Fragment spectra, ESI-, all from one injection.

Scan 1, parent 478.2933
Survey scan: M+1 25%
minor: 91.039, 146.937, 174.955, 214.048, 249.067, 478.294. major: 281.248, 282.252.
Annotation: Level 3: LPE 18:1 | C23H46NO7P | [M-H]-. Retention 847 s. Collision energy 30.

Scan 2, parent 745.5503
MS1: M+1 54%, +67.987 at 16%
minor: 61.931, 61.970, 174.874, 414.084, 649.369. major: 78.958, 146.937, 168.042 [C8H8O4-•], 685.530 [C38H74N2O6P- loss of C2H4O2], 686.536.
Annotation: [M+HCOO]- of SM 34:2;O2, C39H77N2O6P (rule-based lipid annotation). Retention 1870 s. Collision energy 30.

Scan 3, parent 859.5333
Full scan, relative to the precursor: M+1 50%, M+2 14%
major: 78.957, 95.051 [C6H7O-], 101.850, 112.072, 134.135, 148.861, 152.994, 241.011, 242.016, 279.233, 280.235, 281.248, 282.250, 442.271, 495.089.
Annotation: Fragments are those of a phosphatidylinositol. Mass fits PI 18:1_18:2, C45H81O13P, as [M-H]-. Retention 1870 s. Collision energy 30.

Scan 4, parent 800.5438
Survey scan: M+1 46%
minor: 90.965, 99.021 [CH8O3P-], 216.853. major: 146.937, 253.217 [C16H29O2-], 254.217, 279.232, 705.324, 740.523, 777.160.
Annotation: Fragments are those of a phosphatidylcholine. Mass fits PC 16:1_18:2, C42H78NO8P, as [M+HCOO]-. Retention 1874 s. Collision energy 30.

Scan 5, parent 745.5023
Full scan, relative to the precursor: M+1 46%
minor: 62.896, 78.958, 143.836, 174.955, 216.750, 492.716. major: 146.937, 152.995, 168.042 [C8H8O4-•], 255.234 [C16H31O2-], 279.233 [C18H31O2-], 280.233, 685.530, 745.502 [C40H74O10P- precursor].
Annotation: Level 3: PG 16:0_18:2 | C40H75O10P | [M-H]-. Retention 1890 s. Collision energy 30.

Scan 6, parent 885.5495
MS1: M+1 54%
major: 78.958, 112.985, 152.995, 241.012 [C6H10O8P-], 281.249 [C18H33O2-], 305.249 [C20H33O2-], 360.128, 417.235, 533.893, 639.514 [C38H72O5P-], 769.622, 885.552 [C47H82O13P- precursor].
Annotation: phosphatidylinositol; PI 18:1_20:3; C47H83O13P; [M-H]-. Retention 1928 s. Collision energy 30.

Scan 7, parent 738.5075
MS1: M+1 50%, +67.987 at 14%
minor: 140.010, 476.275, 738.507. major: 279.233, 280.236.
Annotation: Level 3: PE 18:2_18:2 | C41H74NO8P | [M-H]-. Double-bond positions are not determined. Retention 1939 s. Collision energy 30.

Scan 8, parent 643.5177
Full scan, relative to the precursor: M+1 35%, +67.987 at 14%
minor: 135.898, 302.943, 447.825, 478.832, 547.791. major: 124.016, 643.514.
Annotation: Not annotated. Retention 1980 s. Collision energy 30.

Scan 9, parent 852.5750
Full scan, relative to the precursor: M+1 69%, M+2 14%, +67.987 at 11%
minor: 109.977, 126.961, 168.042, 378.136 [C22H20NO5-], 489.445 [C29H62O3P-], 635.543 [C43H71O3-], 639.230. major: 281.249 [C18H33O2-], 303.233 [C20H31O2-], 792.559 [C45H79NO8P- loss of C2H4O2], 793.564.
Annotation: Lipid: PC 18:1_20:4 (C46H82NO8P, [M+HCOO]-). Retention 1993 s. Collision energy 30.

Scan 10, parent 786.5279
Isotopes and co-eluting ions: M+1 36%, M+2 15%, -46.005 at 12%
minor: 98.056, 121.164, 700.508, 786.528 [C42H77NO10P- precursor]. major: 78.958, 152.994, 279.232, 281.248, 282.252, 283.264, 417.244 [C21H38O6P-], 699.497 [C39H72O8P- loss of C3H5NO2].
Annotation: Head-group and chain ions give phosphatidylserine: PS 18:1_18:1, C42H78NO10P, [M-H]-. Retention 2012 s. Collision energy 30.

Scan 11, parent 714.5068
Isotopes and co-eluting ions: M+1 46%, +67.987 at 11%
minor: 77.880, 78.958, 81.994 [C3NO2-], 109.926, 140.010, 146.937, 165.989, 196.037, 255.257, 256.237, 282.254, 292.014. major: 253.217, 255.232, 279.232, 280.236, 281.248, 714.510 [C39H73NO8P- precursor].
Annotation: Head-group and chain ions give phosphatidylethanolamine: PE 16:0_18:2, C39H74NO8P, [M-H]-. Retention 2015 s. Collision energy 30.

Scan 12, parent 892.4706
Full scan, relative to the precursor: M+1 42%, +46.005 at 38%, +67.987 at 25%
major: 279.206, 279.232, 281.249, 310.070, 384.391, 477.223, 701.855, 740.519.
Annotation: No confident match or formula. Retention 2035 s. Collision energy 30.

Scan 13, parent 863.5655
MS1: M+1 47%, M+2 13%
major: 78.957, 152.994, 223.000, 241.011, 281.250 [C18H33O2-], 283.264, 297.034 [C16H10O4P-], 647.597, 696.995, 810.332, 832.387, 863.559 [C45H84O13P- precursor].
Annotation: Level 3: PI 18:0_18:1 | C45H85O13P | [M-H]-. Chain lengths come from the fragments; sn-positions and double-bond positions are open. Retention 2075 s. Collision energy 30.

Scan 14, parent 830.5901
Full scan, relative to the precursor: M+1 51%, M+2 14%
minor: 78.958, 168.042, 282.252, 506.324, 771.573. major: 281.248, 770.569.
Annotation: PC 18:1_18:1, C44H84NO8P, [M+HCOO]-; phosphatidylcholine by its class-specific fragments. Chain lengths come from the fragments; sn-positions and double-bond positions are open. Retention 2109 s. Collision energy 30.

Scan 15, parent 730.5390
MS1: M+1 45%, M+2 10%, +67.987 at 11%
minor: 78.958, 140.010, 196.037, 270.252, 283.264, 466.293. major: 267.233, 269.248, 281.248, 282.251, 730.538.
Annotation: Fragments are those of a phosphatidylethanolamine. Mass fits PE 17:0_18:1, C40H78NO8P, as [M-H]-. Retention 2176 s. Collision energy 30.

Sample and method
Study organism: Reticulitermes speratus
Mass spectrometer: Q Exactive
Sample: organism: Reticulitermes speratus; isolate: SMC_MT552; tissue: Soldier midgut content
